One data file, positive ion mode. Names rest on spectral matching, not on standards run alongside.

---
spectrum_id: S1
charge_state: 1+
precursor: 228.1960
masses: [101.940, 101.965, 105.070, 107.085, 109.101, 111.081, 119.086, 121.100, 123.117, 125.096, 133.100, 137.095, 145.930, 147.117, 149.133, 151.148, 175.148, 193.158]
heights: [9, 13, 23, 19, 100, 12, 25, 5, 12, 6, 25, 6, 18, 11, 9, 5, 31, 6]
ann: [null, null, "C8H9+ (loss of C5H17NO2)", "C8H11+ (loss of C5H15NO2)", "C8H13+ (loss of C5H13NO2)", "C7H11O+ (loss of C6H15NO)", "C9H11+ (loss of C4H15NO2)", null, "C9H15+ (loss of C4H11NO2)", "C8H13O+ (loss of C5H13NO)", "C10H13+ (loss of C3H13NO2)", null, null, "C11H15+ (loss of C2H11NO2)", "C11H17+ (loss of C2H9NO2)", "C11H19+ (loss of C2H7NO2)", "C13H19+ (loss of 2 H2O + NH3)", "C13H21O+ (loss of H2O + NH3)"]
Composition C13H26NO2+; not identified further. (p = 1.00). Retention 6.6 min.

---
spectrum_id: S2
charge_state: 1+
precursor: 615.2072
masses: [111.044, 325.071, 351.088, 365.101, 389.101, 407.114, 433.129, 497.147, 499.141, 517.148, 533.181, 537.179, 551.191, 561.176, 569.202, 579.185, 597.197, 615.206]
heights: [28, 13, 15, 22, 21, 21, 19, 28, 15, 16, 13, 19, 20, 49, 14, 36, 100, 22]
ann: ["C6H7O2+", "C18H13O6+", null, "C21H17O6+", "C23H17O6+", null, "C25H21O7+ (loss of C6H14O6)", null, null, "C29H25O9+ (loss of C2H10O4)", "C30H29O9+ (loss of CH6O4)", null, "C30H31O10+ (loss of CH2O2 + H2O)", "C31H29O10+ (loss of 3 H2O)", "C30H33O11+ (loss of CH2O2)", "C31H31O11+ (loss of 2 H2O)", "C31H33O12+ (loss of H2O)", "C31H35O13+ (precursor)"]
Ion C31H35O13+, likely [M+H]+ of C31H34O13; structure open. (p = 0.95). Retention 6.3 min.

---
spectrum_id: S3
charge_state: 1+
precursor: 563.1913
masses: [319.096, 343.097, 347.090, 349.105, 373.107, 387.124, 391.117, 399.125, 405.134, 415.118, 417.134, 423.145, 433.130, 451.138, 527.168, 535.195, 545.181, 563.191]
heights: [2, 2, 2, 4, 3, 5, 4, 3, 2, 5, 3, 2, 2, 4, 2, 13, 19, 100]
ann: ["C20H15O4+", "C22H15O4+", "C21H15O5+", "C21H17O5+", "C23H17O5+ (loss of C8H14O5)", "C24H19O5+ (loss of C7H12O5)", "C23H19O6+ (loss of C8H12O4)", null, "C24H21O6+ (loss of C7H10O4)", "C25H19O6+ (loss of C6H12O4)", "C25H21O6+ (loss of C6H10O4)", "C24H23O7+ (loss of C7H8O3)", "C25H21O7+ (loss of C6H10O3)", "C25H23O8+ (loss of C6H8O2)", "C31H27O8+ (loss of 2 H2O)", "C30H31O9+ (loss of CO)", "C31H29O9+ (loss of H2O)", "C31H31O10+ (precursor)"]
Ion formula probably C31H31O10+. (p = 0.62). Retention 6.5 min.

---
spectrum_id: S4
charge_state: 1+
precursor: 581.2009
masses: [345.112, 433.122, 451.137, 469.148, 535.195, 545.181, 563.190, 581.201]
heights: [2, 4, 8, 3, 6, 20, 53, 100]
ann: ["C22H17O4+", null, "C25H23O8+ (loss of C6H10O3)", "C25H25O9+ (loss of C6H8O2)", "C30H31O9+ (loss of CH2O2)", "C31H29O9+ (loss of 2 H2O)", "C31H31O10+ (loss of H2O)", "C31H33O11+ (precursor)"]
Composition C31H33O11+; not identified further. Another ion of the same compound would help confirm this. (p = 0.93). Retention 5.7 min.

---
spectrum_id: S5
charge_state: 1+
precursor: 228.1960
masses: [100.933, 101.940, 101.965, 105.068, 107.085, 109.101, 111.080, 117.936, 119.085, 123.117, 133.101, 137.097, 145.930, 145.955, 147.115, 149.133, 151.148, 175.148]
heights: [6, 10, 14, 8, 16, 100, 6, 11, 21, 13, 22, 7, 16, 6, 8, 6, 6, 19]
ann: [null, null, null, null, "C8H11+ (loss of C5H15NO2)", "C8H13+ (loss of C5H13NO2)", "C7H11O+ (loss of C6H15NO)", null, "C9H11+ (loss of C4H15NO2)", "C9H15+ (loss of C4H11NO2)", "C10H13+ (loss of C3H13NO2)", null, null, null, null, "C11H17+ (loss of C2H9NO2)", "C11H19+ (loss of C2H7NO2)", "C13H19+ (loss of 2 H2O + NH3)"]
Composition C13H26NO2+; not identified further. (p = 1.00). Retention 6.5 min.

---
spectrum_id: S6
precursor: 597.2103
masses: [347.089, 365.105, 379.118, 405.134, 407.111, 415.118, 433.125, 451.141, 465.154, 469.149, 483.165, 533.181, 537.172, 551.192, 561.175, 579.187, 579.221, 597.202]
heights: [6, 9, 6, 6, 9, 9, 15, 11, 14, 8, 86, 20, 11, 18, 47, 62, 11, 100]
Unassigned. Retention 6.5 min.

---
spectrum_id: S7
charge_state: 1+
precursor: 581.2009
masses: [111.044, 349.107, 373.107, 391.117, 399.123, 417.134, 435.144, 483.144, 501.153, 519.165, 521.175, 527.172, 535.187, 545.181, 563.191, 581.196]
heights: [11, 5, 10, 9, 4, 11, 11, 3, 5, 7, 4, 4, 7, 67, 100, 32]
ann: ["C6H7O2+", "C21H17O5+", "C23H17O5+", "C23H19O6+ (loss of C8H14O5)", "C25H19O5+ (loss of C6H14O6)", "C25H21O6+ (loss of C6H12O5)", "C25H23O7+ (loss of C6H10O4)", null, "C29H25O8+ (loss of C2H8O3)", "C29H27O9+ (loss of C2H6O2)", null, null, null, "C31H29O9+ (loss of 2 H2O)", "C31H31O10+ (loss of H2O)", "C31H33O11+ (precursor)"]
Ion formula probably C31H33O11+. (p = 0.61). Retention 5.9 min.

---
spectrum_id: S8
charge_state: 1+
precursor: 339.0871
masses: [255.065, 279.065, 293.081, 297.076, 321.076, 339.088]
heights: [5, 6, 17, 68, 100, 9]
ann: ["C15H11O4+ (loss of C4H4O2)", "C17H11O4+ (loss of C2H4O2)", "C18H13O4+ (loss of CH2O2)", "C17H13O5+ (loss of C2H2O)", "C19H13O5+ (loss of H2O)", "C19H15O6+ (precursor)"]
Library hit: Rabelomycin; C19H14O6; [M+H]+; CC1(O)CC(=O)c2c(cc(O)c3c2C(=O)c2cccc(O)c2C3=O)C1. (Phenylpropanoids and polyketides > Angucyclines). Retention 6.2 min.

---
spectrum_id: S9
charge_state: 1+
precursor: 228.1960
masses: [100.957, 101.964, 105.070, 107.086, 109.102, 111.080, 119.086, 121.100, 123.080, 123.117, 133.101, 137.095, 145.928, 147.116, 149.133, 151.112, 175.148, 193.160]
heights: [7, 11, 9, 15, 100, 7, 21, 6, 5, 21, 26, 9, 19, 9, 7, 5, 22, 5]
ann: [null, null, "C8H9+ (loss of C5H17NO2)", "C8H11+ (loss of C5H15NO2)", "C8H13+ (loss of C5H13NO2)", "C7H11O+ (loss of C6H15NO)", "C9H11+ (loss of C4H15NO2)", null, "C8H11O+ (loss of C5H15NO)", "C9H15+ (loss of C4H11NO2)", "C10H13+ (loss of C3H13NO2)", null, null, "C11H15+ (loss of C2H11NO2)", "C11H17+ (loss of C2H9NO2)", "C10H15O+ (loss of C3H11NO)", "C13H19+ (loss of 2 H2O + NH3)", "C13H21O+ (loss of H2O + NH3)"]
Composition C13H26NO2+; not identified further. (p = 1.00). Retention 6.6 min.

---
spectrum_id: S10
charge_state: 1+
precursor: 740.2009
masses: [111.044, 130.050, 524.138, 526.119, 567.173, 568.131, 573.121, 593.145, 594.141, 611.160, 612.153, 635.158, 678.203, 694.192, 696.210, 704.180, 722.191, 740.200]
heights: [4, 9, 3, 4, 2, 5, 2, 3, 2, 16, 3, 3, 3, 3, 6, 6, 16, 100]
ann: [null, "C5H8NO3+", null, null, null, null, null, null, null, null, null, "C27H30F3O14+ (loss of C3H7NO3)", "C28H37FNO17+ (loss of C2F2)", "C29H36F2O17+•", "C29H37F3NO15+ (loss of CO2)", "C30H33F3NO15+ (loss of 2 H2O)", "C30H35F3NO16+ (loss of H2O)", "C30H37F3NO17+ (precursor)"]
C30H37F3NO17+ fits the precursor and fragments; [M+H]+ of C30H36F3NO17. Structure not assigned. Retention 6.1 min.

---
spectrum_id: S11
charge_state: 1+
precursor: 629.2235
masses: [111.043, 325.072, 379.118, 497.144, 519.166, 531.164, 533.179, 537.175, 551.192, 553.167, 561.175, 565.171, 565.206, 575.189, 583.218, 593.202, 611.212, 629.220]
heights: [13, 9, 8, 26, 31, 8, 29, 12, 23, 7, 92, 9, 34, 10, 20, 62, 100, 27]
ann: [null, "C18H13O6+", "C22H19O6+", "C26H25O10+ (loss of C6H12O3)", "C29H27O9+ (loss of C3H10O4)", "C30H27O9+ (loss of C2H10O4)", "C30H29O9+ (loss of C2H8O4)", "C29H29O10+ (loss of C3H8O3)", "C30H31O10+ (loss of C2H6O3)", null, "C31H29O10+ (loss of CH8O3)", "C30H29O11+ (loss of C2H8O2)", "C31H33O10+ (loss of CH2O2 + H2O)", "C32H31O10+ (loss of 3 H2O)", "C31H35O11+ (loss of CH2O2)", "C32H33O11+ (loss of 2 H2O)", "C32H35O12+ (loss of H2O)", "C32H37O13+ (precursor)"]
Ion C32H37O13+, likely [M+H]+ of C32H36O13; structure open. (p = 0.95). Retention 6.6 min.

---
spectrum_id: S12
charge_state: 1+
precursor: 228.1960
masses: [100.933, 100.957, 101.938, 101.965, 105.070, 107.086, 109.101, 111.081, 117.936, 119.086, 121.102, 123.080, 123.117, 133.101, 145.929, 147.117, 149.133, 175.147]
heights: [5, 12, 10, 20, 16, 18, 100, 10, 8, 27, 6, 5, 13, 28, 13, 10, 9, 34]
ann: [null, null, null, null, "C8H9+ (loss of C5H17NO2)", "C8H11+ (loss of C5H15NO2)", "C8H13+ (loss of C5H13NO2)", "C7H11O+ (loss of C6H15NO)", null, "C9H11+ (loss of C4H15NO2)", null, "C8H11O+ (loss of C5H15NO)", "C9H15+ (loss of C4H11NO2)", "C10H13+ (loss of C3H13NO2)", null, "C11H15+ (loss of C2H11NO2)", "C11H17+ (loss of C2H9NO2)", "C13H19+ (loss of 2 H2O + NH3)"]
Composition C13H26NO2+; not identified further. (p = 1.00). Retention 6.7 min.

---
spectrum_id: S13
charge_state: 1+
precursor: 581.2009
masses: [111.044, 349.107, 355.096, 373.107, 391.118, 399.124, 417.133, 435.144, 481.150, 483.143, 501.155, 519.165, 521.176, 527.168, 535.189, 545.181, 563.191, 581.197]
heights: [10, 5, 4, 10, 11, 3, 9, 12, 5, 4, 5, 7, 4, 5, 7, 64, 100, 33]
ann: ["C6H7O2+", "C21H17O5+", null, "C23H17O5+", "C23H19O6+ (loss of C8H14O5)", null, "C25H21O6+ (loss of C6H12O5)", "C25H23O7+ (loss of C6H10O4)", "C26H25O9+ (loss of C5H8O2)", null, "C29H25O8+ (loss of C2H8O3)", "C29H27O9+ (loss of C2H6O2)", null, "C31H27O8+ (loss of 3 H2O)", null, "C31H29O9+ (loss of 2 H2O)", "C31H31O10+ (loss of H2O)", "C31H33O11+ (precursor)"]
Ion formula probably C31H33O11+. (p = 0.61). Retention 5.9 min.

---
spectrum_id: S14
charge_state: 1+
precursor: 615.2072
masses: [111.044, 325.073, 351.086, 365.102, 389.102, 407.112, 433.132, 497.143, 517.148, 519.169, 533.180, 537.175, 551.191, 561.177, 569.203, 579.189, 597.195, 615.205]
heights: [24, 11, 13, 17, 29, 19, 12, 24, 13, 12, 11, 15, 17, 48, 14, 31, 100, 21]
ann: ["C6H7O2+", null, "C20H15O6+", "C21H17O6+", "C23H17O6+", "C23H19O7+", "C18H25O12+ (loss of C13H10O)", "C26H25O10+ (loss of C5H10O3)", "C29H25O9+ (loss of C2H10O4)", null, "C30H29O9+ (loss of CH6O4)", "C29H29O10+ (loss of C2H6O3)", "C30H31O10+ (loss of CH2O2 + H2O)", "C31H29O10+ (loss of 3 H2O)", "C30H33O11+ (loss of CH2O2)", null, "C31H33O12+ (loss of H2O)", "C31H35O13+ (precursor)"]
Ion C31H35O13+, likely [M+H]+ of C31H34O13; structure open. (p = 0.95). Retention 6.3 min.

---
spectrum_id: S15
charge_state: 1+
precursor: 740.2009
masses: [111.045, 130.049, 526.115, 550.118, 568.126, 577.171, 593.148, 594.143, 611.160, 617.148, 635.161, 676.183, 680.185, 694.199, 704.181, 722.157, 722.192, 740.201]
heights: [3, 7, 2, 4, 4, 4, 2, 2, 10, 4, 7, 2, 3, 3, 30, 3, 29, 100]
ann: [null, null, null, null, null, null, null, null, "C30H21F2N8O5+ (loss of C5H7NO3)", null, null, null, null, "C34H26F2N9O6+ (loss of CH2O2)", "C35H24F2N9O6+ (loss of 2 H2O)", null, "C35H26F2N9O7+ (loss of H2O)", "C35H28F2N9O8+ (precursor)"]
Ion C35H28F2N9O8+; neutral C35H27F2N9O8, RDBE 26; structure open. Retention 6.3 min.

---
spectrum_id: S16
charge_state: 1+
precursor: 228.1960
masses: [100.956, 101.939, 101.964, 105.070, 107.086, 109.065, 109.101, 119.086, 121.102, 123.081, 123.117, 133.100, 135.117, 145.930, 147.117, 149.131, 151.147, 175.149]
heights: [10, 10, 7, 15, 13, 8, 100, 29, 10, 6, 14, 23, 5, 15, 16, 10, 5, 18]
ann: [null, null, null, "C8H9+ (loss of C5H17NO2)", "C8H11+ (loss of C5H15NO2)", "C7H9O+ (loss of C6H17NO)", "C8H13+ (loss of C5H13NO2)", "C9H11+ (loss of C4H15NO2)", "C9H13+ (loss of C4H13NO2)", "C8H11O+ (loss of C5H15NO)", "C9H15+ (loss of C4H11NO2)", "C10H13+ (loss of C3H13NO2)", "C10H15+ (loss of C3H11NO2)", null, "C11H15+ (loss of C2H11NO2)", null, null, null]
Composition C13H26NO2+; not identified further. (p = 1.00). Retention 6.7 min.

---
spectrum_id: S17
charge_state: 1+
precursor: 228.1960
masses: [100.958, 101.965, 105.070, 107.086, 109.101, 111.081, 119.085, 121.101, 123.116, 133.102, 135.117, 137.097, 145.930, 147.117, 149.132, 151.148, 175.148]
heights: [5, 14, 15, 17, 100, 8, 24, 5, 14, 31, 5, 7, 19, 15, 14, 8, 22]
ann: [null, null, "C8H9+ (loss of C5H17NO2)", "C8H11+ (loss of C5H15NO2)", "C8H13+ (loss of C5H13NO2)", "C7H11O+ (loss of C6H15NO)", "C9H11+ (loss of C4H15NO2)", "C9H13+ (loss of C4H13NO2)", "C9H15+ (loss of C4H11NO2)", "C10H13+ (loss of C3H13NO2)", "C10H15+ (loss of C3H11NO2)", null, null, "C11H15+ (loss of C2H11NO2)", "C11H17+ (loss of C2H9NO2)", "C11H19+ (loss of C2H7NO2)", "C13H19+ (loss of 2 H2O + NH3)"]
Composition C13H26NO2+; not identified further. (p = 1.00). Retention 6.6 min.

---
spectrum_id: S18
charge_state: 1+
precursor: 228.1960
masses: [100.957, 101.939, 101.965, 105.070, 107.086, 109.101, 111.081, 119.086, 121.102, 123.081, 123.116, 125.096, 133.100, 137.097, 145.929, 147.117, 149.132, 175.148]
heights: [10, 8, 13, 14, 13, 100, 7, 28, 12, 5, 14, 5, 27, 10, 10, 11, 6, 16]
ann: [null, null, null, "C8H9+ (loss of C5H17NO2)", "C8H11+ (loss of C5H15NO2)", "C8H13+ (loss of C5H13NO2)", "C7H11O+ (loss of C6H15NO)", "C9H11+ (loss of C4H15NO2)", "C9H13+ (loss of C4H13NO2)", "C8H11O+ (loss of C5H15NO)", "C9H15+ (loss of C4H11NO2)", "C8H13O+ (loss of C5H13NO)", "C10H13+ (loss of C3H13NO2)", null, null, "C11H15+ (loss of C2H11NO2)", "C11H17+ (loss of C2H9NO2)", "C13H19+ (loss of 2 H2O + NH3)"]
Composition C13H26NO2+; not identified further. (p = 1.00). Retention 6.6 min.

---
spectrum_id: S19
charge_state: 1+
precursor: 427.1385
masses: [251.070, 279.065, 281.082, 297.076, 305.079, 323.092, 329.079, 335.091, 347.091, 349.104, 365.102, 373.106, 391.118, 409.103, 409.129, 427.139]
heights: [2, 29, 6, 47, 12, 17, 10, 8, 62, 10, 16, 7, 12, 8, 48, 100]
ann: [null, "C17H11O4+ (loss of C6H12O4)", null, "C17H13O5+ (loss of C6H10O3)", "C19H13O4+ (loss of C4H10O4)", "C19H15O5+ (loss of C4H8O3)", null, "C20H15O5+ (loss of C3H8O3)", "C21H15O5+ (loss of C2H8O3)", null, "C21H17O6+ (loss of C2H6O2)", "C23H17O5+ (loss of 3 H2O)", "C23H19O6+ (loss of 2 H2O)", null, "C23H21O7+ (loss of H2O)", "C23H23O8+ (precursor)"]
Composition C23H23O8+; not identified further. (p = 0.99). Retention 5.7 min.

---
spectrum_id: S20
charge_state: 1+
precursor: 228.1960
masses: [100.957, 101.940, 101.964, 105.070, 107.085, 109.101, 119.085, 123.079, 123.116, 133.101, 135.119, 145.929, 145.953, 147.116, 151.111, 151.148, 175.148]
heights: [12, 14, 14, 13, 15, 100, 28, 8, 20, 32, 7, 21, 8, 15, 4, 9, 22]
ann: [null, null, null, "C8H9+ (loss of C5H17NO2)", "C8H11+ (loss of C5H15NO2)", "C8H13+ (loss of C5H13NO2)", "C9H11+ (loss of C4H15NO2)", null, null, "C10H13+ (loss of C3H13NO2)", null, null, null, "C11H15+ (loss of C2H11NO2)", null, "C11H19+ (loss of C2H7NO2)", "C13H19+ (loss of 2 H2O + NH3)"]
Composition C13H26NO2+; not identified further. (p = 1.00). Retention 6.5 min.

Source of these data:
Sample origin: Streptomyces sp. MBT84
Acquired on: Shimadzu 9030 QTOF mass spectrometer
Material: agar culture extract
Time: 5 days
Dose: 100 µM
Medium: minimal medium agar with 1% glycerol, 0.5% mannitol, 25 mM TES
Treatment: catechol
Dataset: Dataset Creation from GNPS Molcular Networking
